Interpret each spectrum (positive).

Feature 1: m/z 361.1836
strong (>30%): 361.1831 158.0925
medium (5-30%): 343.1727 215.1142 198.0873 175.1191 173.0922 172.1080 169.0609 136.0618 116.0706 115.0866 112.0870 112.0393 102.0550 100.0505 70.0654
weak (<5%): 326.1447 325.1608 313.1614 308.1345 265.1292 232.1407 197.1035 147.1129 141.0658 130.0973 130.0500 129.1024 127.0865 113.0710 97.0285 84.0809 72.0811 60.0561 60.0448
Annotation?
C13H25N6O6+; most likely C13H24N6O6 as [M+H]+. No structure assigned. Likely class: Polypeptides. (p = 0.93). Eluted at 19 s.
Assigned peaks: 361.1831 C13H25N6O6+ precursor; 343.1727 C13H23N6O5+; 326.1447 C13H20N5O5+; 325.1608 C13H21N6O4+; 313.1614 C12H21N6O4+; 308.1345 C13H18N5O4+; 265.1292 C12H17N4O3+; 232.1407 C8H18N5O3+; 215.1142 C8H15N4O3+; 198.0873 C8H12N3O3+; 197.1035 C8H13N4O2+; 175.1191 C6H15N4O2+; 173.0922 C7H13N2O3+; 172.1080 C7H14N3O2+; 169.0609 C7H9N2O3+; 158.0925 C6H12N3O2+; 147.1129 C6H15N2O2+; 141.0658 C6H9N2O2+; 136.0618 C5H6N5+; 130.0973 C5H12N3O+; 130.0500 C5H8NO3+; 129.1024 C6H13N2O+; 127.0865 C6H11N2O+; 116.0706 C5H10NO2+; 115.0866 C5H11N2O+; 113.0710 C5H9N2O+; 112.0870 C5H10N3+; 112.0393 C5H6NO2+; 100.0505 C3H6N3O+; 97.0285 C5H5O2+; 84.0809 C5H10N+; 72.0811 C4H10N+; 70.0654 C4H8N+; 60.0448 C2H6NO+

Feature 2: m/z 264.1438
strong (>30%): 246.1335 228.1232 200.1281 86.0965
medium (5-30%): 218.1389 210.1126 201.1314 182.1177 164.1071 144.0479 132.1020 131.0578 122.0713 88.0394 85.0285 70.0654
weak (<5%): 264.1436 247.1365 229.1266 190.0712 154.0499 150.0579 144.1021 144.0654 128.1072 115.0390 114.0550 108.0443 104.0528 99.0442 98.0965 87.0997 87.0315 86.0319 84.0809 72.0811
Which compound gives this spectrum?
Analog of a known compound (CC(C)(C)C(N)C(=O)OCC(=O)C(O)C(O)C(O)CO); mass difference -30.0106, -CH2O. That gives C11H21NO6 ([M+H]+). The link is tentative. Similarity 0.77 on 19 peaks. Eluted at 23 s.
Assigned peaks: 264.1436 C11H22NO6+ precursor; 246.1335 C11H20NO5+; 228.1232 C11H18NO4+; 218.1389 C10H20NO4+; 210.1126 C11H16NO3+; 200.1281 C10H18NO3+; 182.1177 C10H16NO2+; 164.1071 C10H14NO+; 144.1021 C7H14NO2+; 132.1020 C6H14NO2+; 128.1072 C7H14NO+; 98.0965 C6H12N+; 86.0965 C5H12N+; 85.0285 C4H5O2+; 84.0809 C5H10N+

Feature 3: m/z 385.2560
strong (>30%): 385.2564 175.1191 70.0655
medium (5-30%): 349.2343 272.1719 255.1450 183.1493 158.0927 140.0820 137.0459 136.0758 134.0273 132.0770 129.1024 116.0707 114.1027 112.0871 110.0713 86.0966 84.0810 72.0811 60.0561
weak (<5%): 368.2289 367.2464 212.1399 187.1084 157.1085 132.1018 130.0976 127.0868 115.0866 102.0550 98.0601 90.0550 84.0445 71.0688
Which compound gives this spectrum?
C17H33N6O4+; most likely C17H32N6O4 as [M+H]+. No structure assigned. Likely class: Polypeptides. (p = 0.99). Eluted at 25 s.
Structure candidates for C17H32N6O4 [M+H]+, most likely first: 0.46 leucylprolylarginine, CC(C)CC(N)C(=O)N1CCCC1C(=O)NC(CCCN=C(N)N)C(=O)O; 0.10 Ile-Pro-Arg, CCC(C)C(N)C(=O)N1CCCC1C(=O)NC(CCCN=C(N)N)C(=O)O; 0.44 something else
Assigned peaks: 385.2564 C17H33N6O4+ precursor; 368.2289 C17H30N5O4+; 367.2464 C17H31N6O3+; 349.2343 C17H29N6O2+; 272.1719 C11H22N5O3+; 255.1450 C11H19N4O3+; 212.1399 C10H18N3O2+; 187.1084 C8H15N2O3+; 183.1493 C10H19N2O+; 175.1191 C6H15N4O2+; 158.0927 C6H12N3O2+; 157.1085 C6H13N4O+; 140.0820 C6H10N3O+; 137.0459 C5H5N4O+; 136.0758 C8H10NO+; 132.1018 C6H14NO2+; 132.0770 C4H10N3O2+; 130.0976 C5H12N3O+; 129.1024 C6H13N2O+; 116.0707 C5H10NO2+; 115.0866 C5H11N2O+; 114.1027 C5H12N3+; 112.0871 C5H10N3+; 110.0713 C5H8N3+; 98.0601 C5H8NO+; 86.0966 C5H12N+; 84.0810 C5H10N+; 84.0445 C4H6NO+; 72.0811 C4H10N+; 70.0655 C4H8N+

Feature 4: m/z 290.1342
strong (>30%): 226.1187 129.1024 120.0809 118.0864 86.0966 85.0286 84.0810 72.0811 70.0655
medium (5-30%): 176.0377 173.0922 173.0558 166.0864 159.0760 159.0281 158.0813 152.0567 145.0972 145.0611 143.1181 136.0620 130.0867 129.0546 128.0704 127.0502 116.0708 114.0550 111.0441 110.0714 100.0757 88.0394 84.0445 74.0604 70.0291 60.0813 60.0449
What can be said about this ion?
C11H20N3O6+; most likely C11H19N3O6 as [M+H]+. No structure assigned. (p = 0.97). Eluted at 27 s.
Structure candidates for C11H19N3O6 [M+H]+, most likely first: 0.40 Asp-Gly-Val, CC(C)C(NC(=O)CNC(=O)C(N)CC(=O)O)C(=O)O; 0.04 Gly-Asp-Val, CC(C)C(NC(=O)C(CC(=O)O)NC(=O)CN)C(=O)O; 0.56 something else
Assigned peaks: 226.1187 C10H16N3O3+; 173.0922 C7H13N2O3+; 173.0558 C6H9N2O4+; 166.0864 C9H12NO2+; 159.0760 C6H11N2O3+; 159.0281 C6H7O5+; 158.0813 C7H12NO3+; 145.0972 C6H13N2O2+; 145.0611 C5H9N2O3+; 143.1181 C7H15N2O+; 130.0867 C6H12NO2+; 129.1024 C6H13N2O+; 129.0546 C6H9O3+; 128.0704 C6H10NO2+; 127.0502 C5H7N2O2+; 120.0809 C8H10N+; 118.0864 C5H12NO2+; 116.0708 C5H10NO2+; 114.0550 C5H8NO2+; 111.0441 C6H7O2+; 110.0714 C5H8N3+; 100.0757 C5H10NO+; 88.0394 C3H6NO2+; 86.0966 C5H12N+; 85.0286 C4H5O2+; 84.0810 C5H10N+; 84.0445 C4H6NO+; 74.0604 C3H8NO+; 72.0811 C4H10N+; 70.0655 C4H8N+; 70.0291 C3H4NO+; 60.0813 C3H10N+; 60.0449 C2H6NO+

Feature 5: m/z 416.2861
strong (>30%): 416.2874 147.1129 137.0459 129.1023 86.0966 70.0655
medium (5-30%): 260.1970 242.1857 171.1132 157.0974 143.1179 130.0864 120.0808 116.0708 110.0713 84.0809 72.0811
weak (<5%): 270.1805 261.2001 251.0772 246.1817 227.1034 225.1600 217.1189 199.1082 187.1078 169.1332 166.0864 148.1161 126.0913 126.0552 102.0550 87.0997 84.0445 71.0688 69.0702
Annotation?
C19H38N5O5+; most likely C19H37N5O5 as [M+H]+. No structure assigned. Likely class: Polypeptides. (p = 0.97). Eluted at 29 s.
Assigned peaks: 416.2874 C19H38N5O5+ precursor; 260.1970 C12H26N3O3+; 242.1857 C12H24N3O2+; 171.1132 C8H15N2O2+; 157.0974 C7H13N2O2+; 147.1129 C6H15N2O2+; 143.1179 C7H15N2O+; 137.0459 C5H5N4O+; 130.0864 C6H12NO2+; 129.1023 C6H13N2O+; 120.0808 C8H10N+; 116.0708 C5H10NO2+; 110.0713 C5H8N3+; 86.0966 C5H12N+; 84.0809 C5H10N+; 84.0445 C4H6NO+; 72.0811 C4H10N+; 70.0655 C4H8N+

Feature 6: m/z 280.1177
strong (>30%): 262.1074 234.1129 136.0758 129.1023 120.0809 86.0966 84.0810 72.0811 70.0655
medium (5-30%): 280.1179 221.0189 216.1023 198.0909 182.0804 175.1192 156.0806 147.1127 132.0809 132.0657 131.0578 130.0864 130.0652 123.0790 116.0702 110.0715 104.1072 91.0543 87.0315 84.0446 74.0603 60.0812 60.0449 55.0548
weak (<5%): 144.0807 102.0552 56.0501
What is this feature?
The ion is C14H18NO5+. Likely class: Carboxylic acids and derivatives. (p = 0.99). Eluted at 33 s.
Assigned peaks: 280.1179 C14H18NO5+ precursor; 262.1074 C14H16NO4+; 234.1129 C13H16NO3+; 216.1023 C13H14NO2+; 198.0909 C13H12NO+; 182.0804 C9H12NO3+; 156.0806 C11H10N+; 144.0807 C10H10N+; 136.0758 C8H10NO+; 132.0809 C9H10N+; 132.0657 C5H10NO3+; 130.0864 C6H12NO2+; 130.0652 C9H8N+; 120.0809 C8H10N+; 116.0702 C5H10NO2+; 102.0552 C4H8NO2+; 91.0543 C7H7+; 86.0966 C5H12N+; 84.0810 C5H10N+; 84.0446 C4H6NO+; 74.0603 C3H8NO+; 72.0811 C4H10N+; 70.0655 C4H8N+; 60.0812 C3H10N+; 60.0449 C2H6NO+; 56.0501 C3H6N+; 55.0548 C4H7+

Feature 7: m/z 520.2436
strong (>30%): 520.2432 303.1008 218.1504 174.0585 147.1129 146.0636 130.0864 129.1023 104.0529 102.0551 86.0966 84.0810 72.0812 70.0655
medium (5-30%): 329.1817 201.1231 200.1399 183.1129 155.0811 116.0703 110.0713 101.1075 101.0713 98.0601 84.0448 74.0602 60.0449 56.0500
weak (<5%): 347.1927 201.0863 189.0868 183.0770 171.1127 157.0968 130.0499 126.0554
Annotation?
C21H38N5O8S+; most likely C21H37N5O8S as [M+H]+. No structure assigned. Likely class: Polypeptides. (p = 0.98). Eluted at 41 s.
Structure candidates for C21H37N5O8S [M+H]+, most likely first: 0.22 CSCCC(NC(C)=O)C(=O)NC(CCC(=O)O)C(=O)NC(C)C(=O)NC(CCCCN)C(=O)O (in silico); 0.78 something else
Assigned peaks: 520.2432 C21H38N5O8S+ precursor; 347.1927 C14H27N4O6+; 329.1817 C14H25N4O5+; 303.1008 C12H19N2O5S+; 218.1504 C9H20N3O3+; 201.1231 C9H17N2O3+; 200.1399 C9H18N3O2+; 189.0868 C7H13N2O4+; 183.1129 C9H15N2O2+; 183.0770 C8H11N2O3+; 174.0585 C7H12NO2S+; 171.1127 C8H15N2O2+; 157.0968 C7H13N2O2+; 155.0811 C7H11N2O2+; 147.1129 C6H15N2O2+; 146.0636 C6H12NOS+; 130.0864 C6H12NO2+; 130.0499 C5H8NO3+; 129.1023 C6H13N2O+; 116.0703 C5H10NO2+; 110.0713 C5H8N3+; 104.0529 C4H10NS+; 102.0551 C4H8NO2+; 101.1075 C5H13N2+; 101.0713 C4H9N2O+; 98.0601 C5H8NO+; 86.0966 C5H12N+; 84.0810 C5H10N+; 84.0448 C4H6NO+; 74.0602 C3H8NO+; 72.0812 C4H10N+; 70.0655 C4H8N+; 60.0449 C2H6NO+; 56.0500 C3H6N+

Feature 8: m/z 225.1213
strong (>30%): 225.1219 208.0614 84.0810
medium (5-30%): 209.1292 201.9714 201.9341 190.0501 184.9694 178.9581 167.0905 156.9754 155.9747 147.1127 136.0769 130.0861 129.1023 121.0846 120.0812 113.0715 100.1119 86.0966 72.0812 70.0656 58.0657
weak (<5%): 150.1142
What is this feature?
C9H18N2NaO3+; most likely C9H18N2O3 as [M+Na]+. No structure assigned. Likely class: Carboxylic acids and derivatives. This ion alone may not settle the call. (p = 0.91). Eluted at 45 s.
Assigned peaks: 225.1219 C9H18N2NaO3+ precursor; 147.1127 C6H15N2O2+; 130.0861 C6H12NO2+; 129.1023 C6H13N2O+; 120.0812 C8H10N+; 113.0715 C5H9N2O+; 100.1119 C6H14N+; 86.0966 C5H12N+; 84.0810 C5H10N+; 72.0812 C4H10N+; 70.0656 C4H8N+; 58.0657 C3H8N+

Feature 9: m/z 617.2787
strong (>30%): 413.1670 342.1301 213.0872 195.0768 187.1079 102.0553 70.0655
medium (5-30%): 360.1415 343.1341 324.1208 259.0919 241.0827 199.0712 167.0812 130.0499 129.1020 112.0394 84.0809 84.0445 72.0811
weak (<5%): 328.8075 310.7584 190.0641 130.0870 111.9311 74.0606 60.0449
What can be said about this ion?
C25H41N6O12+; most likely C25H40N6O12 as [M+H]+. No structure assigned. Likely class: Polypeptides. (p = 0.96). Eluted at 45 s.
Structure candidates for C25H40N6O12 [M+H]+, most likely first: 0.12 CC(=O)NC(CO)C(=O)NC(CCC(=O)O)C(=O)NC(C(=O)NC(C)C(=O)N1CCCC1C(=O)NC(C)C(=O)O)C(C)O (in silico); 0.88 something else
Assigned peaks: 360.1415 C14H22N3O8+; 342.1301 C14H20N3O7+; 259.0919 C10H15N2O6+; 213.0872 C9H13N2O4+; 199.0712 C8H11N2O4+; 195.0768 C9H11N2O3+; 187.1079 C8H15N2O3+; 167.0812 C8H11N2O2+; 130.0870 C6H12NO2+; 130.0499 C5H8NO3+; 129.1020 C6H13N2O+; 112.0394 C5H6NO2+; 102.0553 C4H8NO2+; 84.0809 C5H10N+; 84.0445 C4H6NO+; 74.0606 C3H8NO+; 72.0811 C4H10N+; 70.0655 C4H8N+; 60.0449 C2H6NO+

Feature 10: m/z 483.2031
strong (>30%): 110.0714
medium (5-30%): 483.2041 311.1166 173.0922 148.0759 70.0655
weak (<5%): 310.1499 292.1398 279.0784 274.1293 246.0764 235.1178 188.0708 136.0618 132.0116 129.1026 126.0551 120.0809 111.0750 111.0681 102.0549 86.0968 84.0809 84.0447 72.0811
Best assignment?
C20H31N6O6S+; most likely C20H30N6O6S as [M+H]+. No structure assigned. Likely class: Carboxylic acids and derivatives. (p = 0.98). Eluted at 56 s.
Structure candidates for C20H30N6O6S [M+H]+, most likely first: 0.23 CSCCC(NC(C)=O)C(=O)NC(Cc1cnc[nH]1)C(=O)N1CCCC1C(=O)NCC(=O)O (in silico); 0.77 something else
Assigned peaks: 483.2041 C20H31N6O6S+ precursor; 311.1166 C13H19N4O3S+; 173.0922 C7H13N2O3+; 148.0759 C9H10NO+; 110.0714 C5H8N3+; 86.0968 C5H12N+; 70.0655 C4H8N+

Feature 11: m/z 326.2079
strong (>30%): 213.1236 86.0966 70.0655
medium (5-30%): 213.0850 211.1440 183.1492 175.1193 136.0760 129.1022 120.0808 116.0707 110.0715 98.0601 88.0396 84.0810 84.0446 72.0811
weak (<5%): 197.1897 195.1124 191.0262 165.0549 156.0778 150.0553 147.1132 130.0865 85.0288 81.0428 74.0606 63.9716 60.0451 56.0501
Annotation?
C16H28N3O4+; most likely C16H27N3O4 as [M+H]+. No structure assigned. (p = 0.75). Eluted at 59 s.
Structure candidates for C16H27N3O4 [M+H]+, most likely first: 0.11 Ile-Pro-Pro, CCC(C)C(N)C(=O)N1CCCC1C(=O)N1CCCC1C(=O)O; 0.09 Leu-Pro-Pro, CC(C)CC(N)C(=O)N1CCCC1C(=O)N1CCCC1C(=O)O; 0.80 something else
Assigned peaks: 213.1236 C10H17N2O3+; 211.1440 C11H19N2O2+; 183.1492 C10H19N2O+; 136.0760 C8H10NO+; 130.0865 C6H12NO2+; 129.1022 C6H13N2O+; 120.0808 C8H10N+; 116.0707 C5H10NO2+; 110.0715 C5H8N3+; 98.0601 C5H8NO+; 88.0396 C3H6NO2+; 86.0966 C5H12N+; 84.0810 C5H10N+; 84.0446 C4H6NO+; 72.0811 C4H10N+; 70.0655 C4H8N+

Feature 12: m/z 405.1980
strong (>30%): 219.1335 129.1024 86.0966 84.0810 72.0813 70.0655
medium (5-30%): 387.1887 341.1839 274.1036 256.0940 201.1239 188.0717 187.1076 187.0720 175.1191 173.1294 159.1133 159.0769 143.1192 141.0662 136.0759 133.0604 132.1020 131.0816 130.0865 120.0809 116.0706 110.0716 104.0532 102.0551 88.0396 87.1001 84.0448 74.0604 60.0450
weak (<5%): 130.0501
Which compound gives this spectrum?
C16H29N4O8+; most likely C16H28N4O8 as [M+H]+. No structure assigned. Likely class: Polypeptides. (p = 0.92). Eluted at 60 s.
Assigned peaks: 387.1887 C16H27N4O7+; 341.1839 C15H25N4O5+; 274.1036 C10H16N3O6+; 219.1335 C9H19N2O4+; 201.1239 C9H17N2O3+; 188.0717 C11H10NO2+; 187.1076 C8H15N2O3+; 187.0720 C7H11N2O4+; 175.1191 C6H15N4O2+; 173.1294 C8H17N2O2+; 159.1133 C7H15N2O2+; 159.0769 C6H11N2O3+; 141.0662 C6H9N2O2+; 136.0759 C8H10NO+; 133.0604 C4H9N2O3+; 132.1020 C6H14NO2+; 131.0816 C5H11N2O2+; 130.0865 C6H12NO2+; 130.0501 C5H8NO3+; 129.1024 C6H13N2O+; 120.0809 C8H10N+; 116.0706 C5H10NO2+; 110.0716 C5H8N3+; 102.0551 C4H8NO2+; 88.0396 C3H6NO2+; 86.0966 C5H12N+; 84.0810 C5H10N+; 84.0448 C4H6NO+; 74.0604 C3H8NO+; 72.0813 C4H10N+; 70.0655 C4H8N+; 60.0450 C2H6NO+

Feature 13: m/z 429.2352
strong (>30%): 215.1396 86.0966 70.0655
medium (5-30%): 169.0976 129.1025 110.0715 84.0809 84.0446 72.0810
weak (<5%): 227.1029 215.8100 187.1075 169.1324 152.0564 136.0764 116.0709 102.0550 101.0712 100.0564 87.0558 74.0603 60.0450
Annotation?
C19H33N4O7+; most likely C19H32N4O7 as [M+H]+. No structure assigned. (p = 0.98). Eluted at 84 s.
Assigned peaks: 227.1029 C10H15N2O4+; 215.1396 C10H19N2O3+; 187.1075 C8H15N2O3+; 169.0976 C8H13N2O2+; 129.1025 C6H13N2O+; 110.0715 C5H8N3+; 86.0966 C5H12N+; 84.0809 C5H10N+; 84.0446 C4H6NO+; 72.0810 C4H10N+; 70.0655 C4H8N+

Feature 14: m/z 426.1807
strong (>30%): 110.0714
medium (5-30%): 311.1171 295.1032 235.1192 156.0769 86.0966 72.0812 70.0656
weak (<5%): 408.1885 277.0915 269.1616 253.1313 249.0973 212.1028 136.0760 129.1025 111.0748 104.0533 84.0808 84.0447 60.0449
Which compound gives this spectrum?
C18H28N5O5S+; most likely C18H27N5O5S as [M+H]+. No structure assigned. Likely class: Carboxylic acids and derivatives. (p = 0.95). Eluted at 91 s.
Structure candidates for C18H27N5O5S [M+H]+, most likely first: 0.22 CSCCC(NC(C)=O)C(=O)NC(Cc1cnc[nH]1)C(=O)N1CCCC1C(=O)O (in silico); 0.78 something else
Assigned peaks: 311.1171 C13H19N4O3S+; 295.1032 C12H15N4O5+; 249.0973 C11H13N4O3+; 235.1192 C11H15N4O2+; 156.0769 C6H10N3O2+; 110.0714 C5H8N3+; 86.0966 C5H12N+; 72.0812 C4H10N+; 70.0656 C4H8N+

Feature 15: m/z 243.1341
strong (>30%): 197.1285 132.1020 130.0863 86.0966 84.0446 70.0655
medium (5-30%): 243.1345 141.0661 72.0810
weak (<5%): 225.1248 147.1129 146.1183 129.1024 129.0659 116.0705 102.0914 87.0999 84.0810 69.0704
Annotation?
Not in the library, but it fragments like Pyroglutamylvaline (CC(C)C(NC(=O)C1CCC(=O)N1)C(=O)O) offset by +14.0157 = +CH2. Formula C11H18N2O4, [M+H]+. Most simply one more CH2 (methylated form or homolog), position undetermined. The link is tentative. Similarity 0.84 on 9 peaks. Eluted at 139 s.
Assigned peaks: 243.1345 C11H19N2O4+ precursor; 197.1285 C10H17N2O2+; 132.1020 C6H14NO2+; 130.0863 C6H12NO2+; 129.0659 C5H9N2O2+; 116.0705 C5H10NO2+; 86.0966 C5H12N+; 84.0810 C5H10N+; 84.0446 C4H6NO+; 72.0810 C4H10N+; 70.0655 C4H8N+; 69.0704 C5H9+

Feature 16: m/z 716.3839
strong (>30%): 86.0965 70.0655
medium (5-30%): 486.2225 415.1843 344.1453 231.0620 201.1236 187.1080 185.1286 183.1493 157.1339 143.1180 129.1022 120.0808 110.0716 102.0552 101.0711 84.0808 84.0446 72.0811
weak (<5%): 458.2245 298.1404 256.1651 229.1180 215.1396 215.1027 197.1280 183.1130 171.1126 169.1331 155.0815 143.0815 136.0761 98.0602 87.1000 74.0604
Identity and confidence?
C31H54N7O12+; most likely C31H53N7O12 as [M+H]+. No structure assigned. Likely class: Carboxylic acids and derivatives. (p = 0.94). Eluted at 199 s.
Assigned peaks: 256.1651 C12H22N3O3+; 229.1180 C10H17N2O4+; 201.1236 C9H17N2O3+; 197.1280 C10H17N2O2+; 187.1080 C8H15N2O3+; 185.1286 C9H17N2O2+; 183.1493 C10H19N2O+; 157.1339 C8H17N2O+; 143.1180 C7H15N2O+; 143.0815 C6H11N2O2+; 136.0761 C8H10NO+; 129.1022 C6H13N2O+; 120.0808 C8H10N+; 110.0716 C5H8N3+; 102.0552 C4H8NO2+; 101.0711 C4H9N2O+; 86.0965 C5H12N+; 84.0808 C5H10N+; 84.0446 C4H6NO+; 72.0811 C4H10N+; 70.0655 C4H8N+

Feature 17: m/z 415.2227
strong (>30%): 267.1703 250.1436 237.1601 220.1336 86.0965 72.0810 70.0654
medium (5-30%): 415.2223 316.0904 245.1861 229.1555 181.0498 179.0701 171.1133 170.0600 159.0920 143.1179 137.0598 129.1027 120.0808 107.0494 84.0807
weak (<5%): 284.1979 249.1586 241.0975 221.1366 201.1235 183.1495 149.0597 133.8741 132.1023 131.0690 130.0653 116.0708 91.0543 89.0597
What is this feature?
C23H31N2O5+; most likely C23H30N2O5 as [M+H]+. No structure assigned. (p = 0.90). Eluted at 199 s.
Structure candidates for C23H30N2O5 [M+H]+, most likely first: 0.21 COc1cc(CCC(=O)NCCCCNC(=O)CCc2ccc(O)cc2)ccc1O (in silico); 0.79 something else
Assigned peaks: 415.2223 C23H31N2O5+ precursor; 267.1703 C14H23N2O3+; 250.1436 C14H20NO3+; 245.1861 C12H25N2O3+; 237.1601 C13H21N2O2+; 229.1555 C11H21N2O3+; 220.1336 C13H18NO2+; 181.0498 C9H9O4+; 179.0701 C10H11O3+; 171.1133 C8H15N2O2+; 170.0600 C11H8NO+; 159.0920 C10H11N2+; 143.1179 C7H15N2O+; 137.0598 C8H9O2+; 129.1027 C6H13N2O+; 120.0808 C8H10N+; 107.0494 C7H7O+; 86.0965 C5H12N+; 84.0807 C5H10N+; 72.0810 C4H10N+; 70.0654 C4H8N+

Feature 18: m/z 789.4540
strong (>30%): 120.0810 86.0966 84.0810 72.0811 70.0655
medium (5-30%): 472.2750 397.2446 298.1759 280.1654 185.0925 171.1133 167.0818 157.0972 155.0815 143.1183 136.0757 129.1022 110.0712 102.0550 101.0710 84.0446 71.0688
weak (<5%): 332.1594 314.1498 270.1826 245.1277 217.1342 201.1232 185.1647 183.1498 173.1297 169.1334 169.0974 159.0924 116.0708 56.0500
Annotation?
C38H61N8O10+; most likely C38H60N8O10 as [M+H]+. No structure assigned. Likely class: Polypeptides. (p = 0.94). Eluted at 209 s.
Assigned peaks: 298.1759 C14H24N3O4+; 280.1654 C14H22N3O3+; 185.0925 C8H13N2O3+; 171.1133 C8H15N2O2+; 167.0818 C8H11N2O2+; 157.0972 C7H13N2O2+; 155.0815 C7H11N2O2+; 143.1183 C7H15N2O+; 136.0757 C8H10NO+; 129.1022 C6H13N2O+; 120.0810 C8H10N+; 110.0712 C5H8N3+; 102.0550 C4H8NO2+; 101.0710 C4H9N2O+; 86.0966 C5H12N+; 84.0810 C5H10N+; 84.0446 C4H6NO+; 72.0811 C4H10N+; 70.0655 C4H8N+
